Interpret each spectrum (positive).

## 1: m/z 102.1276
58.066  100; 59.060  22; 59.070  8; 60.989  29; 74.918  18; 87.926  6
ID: Likely formula C6H15N ([M+H]+, ion C6H16N+). Class: Organonitrogen compounds. Confidence 0.94. Retention 10 s.
Structure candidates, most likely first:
  0.38 Triethylamine, CCN(CC)CC as [M+H]+
  0.04 trimethyl(propyl)azanium, CCC[N+](C)(C)C as [M]+
  0.58 something else
Peaks:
  58.066 = C3H8N+

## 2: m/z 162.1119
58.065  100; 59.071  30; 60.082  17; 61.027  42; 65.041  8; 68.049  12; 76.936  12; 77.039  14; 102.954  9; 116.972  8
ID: The ion is C7H16NO3+. Confidence 0.93. Retention 18 s.
Peaks:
  58.065 = C3H8N+
  60.082 = C3H10N+
  61.027 = C2H5O2+
  68.049 = C4H6N+
  77.039 = C6H5+

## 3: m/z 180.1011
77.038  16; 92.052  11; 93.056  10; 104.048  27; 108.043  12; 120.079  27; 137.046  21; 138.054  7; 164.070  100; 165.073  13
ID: Likely formula C10H13NO2 ([M+H]+, ion C10H14NO2+). Confidence 0.94. Retention 32 s.
Peaks:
  77.038 = C6H5+
  108.043 = C6H6NO+
  120.079 = C8H10N+
  138.054 = C7H8NO2+
  164.070 = C9H10NO2+

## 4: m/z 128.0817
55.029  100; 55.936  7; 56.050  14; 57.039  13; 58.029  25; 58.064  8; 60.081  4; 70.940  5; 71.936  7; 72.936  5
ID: Likely formula C5H9N3O ([M+H]+, ion C5H10N3O+). Confidence 0.91. Retention 35 s.
Peaks:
  55.029 = C2H3N2+
  56.050 = C3H6N+
  58.029 = C2H4NO+
  58.064 = C3H8N+
  60.081 = C3H10N+

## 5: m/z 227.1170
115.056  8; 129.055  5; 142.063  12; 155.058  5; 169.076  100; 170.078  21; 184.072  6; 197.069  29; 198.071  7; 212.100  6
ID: The ion is C14H15N2O+. Confidence 0.97. Retention 97 s.
Peaks:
  169.076 = C11H9N2+

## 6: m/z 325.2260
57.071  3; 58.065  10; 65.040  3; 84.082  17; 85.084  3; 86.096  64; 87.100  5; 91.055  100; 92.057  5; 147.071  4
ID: [M]+ of Denatonium (C21H29N2O); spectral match. C(C(=O)Nc1c(C)cccc1C)[N+](CC)(CC)Cc1ccccc1. (Organic acids and derivatives / Carboxylic acids and derivatives). Retention 120 s.
Peaks:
  58.065 = C3H8N+
  65.040 = C5H5+
  84.082 = C5H10N+
  86.096 = C5H12N+
  91.055 = C7H7+ benzyl/tropylium

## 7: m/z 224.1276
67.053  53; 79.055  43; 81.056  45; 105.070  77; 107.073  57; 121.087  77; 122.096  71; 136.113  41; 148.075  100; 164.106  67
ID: The ion is C12H18NO3+. Confidence 0.99. Retention 131 s.
Peaks:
  67.053 = C5H7+
  79.055 = C6H7+
  105.070 = C8H9+
  122.096 = C8H12N+
  136.113 = C9H14N+
  148.075 = C9H10NO+
  164.106 = C10H14NO+

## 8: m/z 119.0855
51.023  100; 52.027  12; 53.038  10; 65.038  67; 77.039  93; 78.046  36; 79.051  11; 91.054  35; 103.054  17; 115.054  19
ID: The ion is C9H11+. Confidence 0.99. Retention 168 s.
Peaks:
  51.023 = C4H3+
  53.038 = C4H5+
  65.038 = C5H5+
  77.039 = C6H5+
  91.054 = C7H7+
  103.054 = C8H7+

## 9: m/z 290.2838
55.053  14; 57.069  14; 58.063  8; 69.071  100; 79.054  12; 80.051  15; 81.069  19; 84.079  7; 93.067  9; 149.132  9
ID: The ion is C20H36N+. Confidence 0.90. Retention 177 s.
Peaks:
  55.053 = C4H7+
  57.069 = C4H9+
  69.071 = C5H9+
  79.054 = C6H7+
  81.069 = C6H9+
  84.079 = C5H10N+
  149.132 = C11H17+

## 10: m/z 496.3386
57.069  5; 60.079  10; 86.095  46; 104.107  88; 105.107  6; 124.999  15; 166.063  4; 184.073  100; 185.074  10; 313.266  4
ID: Fragments are those of a lysophosphatidylcholine. Mass fits LPC 16:0, C24H50NO7P, as [M+H]+. Retention 187 s.
Peaks:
  57.069 = C4H9+
  86.095 = C5H12N+
  104.107 = C5H14NO+
  124.999 = C2H6O4P+
  166.063 = C5H13NO3P+
  184.073 = C5H15NO4P+

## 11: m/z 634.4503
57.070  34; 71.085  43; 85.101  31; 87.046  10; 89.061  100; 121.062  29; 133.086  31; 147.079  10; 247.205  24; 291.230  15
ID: Formula C33H60O10, ion [M+NH4]+. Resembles Nonoxynol-9 (CCCCCCCCCc1ccc(OCCOCCOCCOCCOCCOCCOCCOCCOCCO)cc1) but not peak for peak; possibly an isomer. Retention 208 s.
Peaks:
  57.070 = C4H9+
  71.085 = C5H11+
  85.101 = C6H13+
  89.061 = C4H9O2+
  133.086 = C6H13O3+
  247.205 = C17H27O+
  291.230 = C19H31O2+

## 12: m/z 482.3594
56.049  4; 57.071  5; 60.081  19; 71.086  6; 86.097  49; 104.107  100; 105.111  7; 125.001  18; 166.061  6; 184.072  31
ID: LPC O-16:0, C24H52NO6P, [M+H]+ (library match). Retention 235 s.
Peaks:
  57.071 = C4H9+
  60.081 = C3H10N+
  71.086 = C5H11+
  86.097 = C5H12N+
  104.107 = C5H14NO+
  125.001 = C2H6O4P+
  184.072 = C5H15NO4P+

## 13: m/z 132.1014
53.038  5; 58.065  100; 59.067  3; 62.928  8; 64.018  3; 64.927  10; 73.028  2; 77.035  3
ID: The ion is C6H14NO2+. Confidence 1.00. Retention 247 s.
Structure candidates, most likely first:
  0.26 Beta-alanine betaine, C[N+](C)(C)CCC(=O)[O-] as [M]+
  0.06 Alanine betaine, CC(C(=O)[O-])[N+](C)(C)C as [M+H]+
  0.06 (3-hydroxy-2-oxopropyl)-trimethylazanium, C[N+](C)(C)CC(=O)CO as [M]+
  0.04 (2-methoxy-2-oxoethyl)-trimethylazanium, COC(=O)C[N+](C)(C)C as [M]+
  0.58 something else
Peaks:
  53.038 = C4H5+
  58.065 = C3H8N+

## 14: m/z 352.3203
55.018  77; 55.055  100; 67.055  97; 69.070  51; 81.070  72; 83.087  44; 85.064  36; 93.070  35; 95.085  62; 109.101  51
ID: The ion is C22H42NO2+. Confidence 0.99. Retention 248 s.
Peaks:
  55.018 = C3H3O+
  55.055 = C4H7+
  67.055 = C5H7+
  69.070 = C5H9+
  81.070 = C6H9+
  83.087 = C6H11+
  85.064 = C5H9O+
  93.070 = C7H9+
  95.085 = C7H11+
  109.101 = C8H13+

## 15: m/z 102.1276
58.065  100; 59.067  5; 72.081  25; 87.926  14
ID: Likely formula C6H15N ([M+H]+, ion C6H16N+). Class: Organonitrogen compounds. Confidence 0.97. Retention 294 s.
Structure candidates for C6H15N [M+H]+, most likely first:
  0.35 Triethylamine, CCN(CC)CC
  0.09 methanidyl(pentan-2-yl)azanium, [CH2-][NH2+]C(C)CCC
  0.07 hexylamine, CCCCCCN
  0.49 something else
Peaks:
  58.065 = C3H8N+
  72.081 = C4H10N+

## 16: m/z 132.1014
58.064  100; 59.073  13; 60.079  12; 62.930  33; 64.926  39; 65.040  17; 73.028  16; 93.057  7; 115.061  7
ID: The ion is C6H14NO2+. Confidence 1.00. Retention 328 s.
Structure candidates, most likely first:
  0.26 Beta-alanine betaine, C[N+](C)(C)CCC(=O)[O-] as [M]+
  0.06 Alanine betaine, CC(C(=O)[O-])[N+](C)(C)C as [M+H]+
  0.06 (3-hydroxy-2-oxopropyl)-trimethylazanium, C[N+](C)(C)CC(=O)CO as [M]+
  0.04 (2-methoxy-2-oxoethyl)-trimethylazanium, COC(=O)C[N+](C)(C)C as [M]+
  0.58 something else
Peaks:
  58.064 = C3H8N+
  60.079 = C3H10N+
  65.040 = C5H5+
  73.028 = C3H5O2+

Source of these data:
Source given for the study: Marine sponges, algae and tunicates
Study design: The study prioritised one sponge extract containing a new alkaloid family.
Sample: method: UPLC-QTOF MS/MS, Agilent 6545; extract: n-BuOH partition of EtOH extract; material: marine sponge n-BuOH extract
Title: Marine Specimens Lab
MassIVE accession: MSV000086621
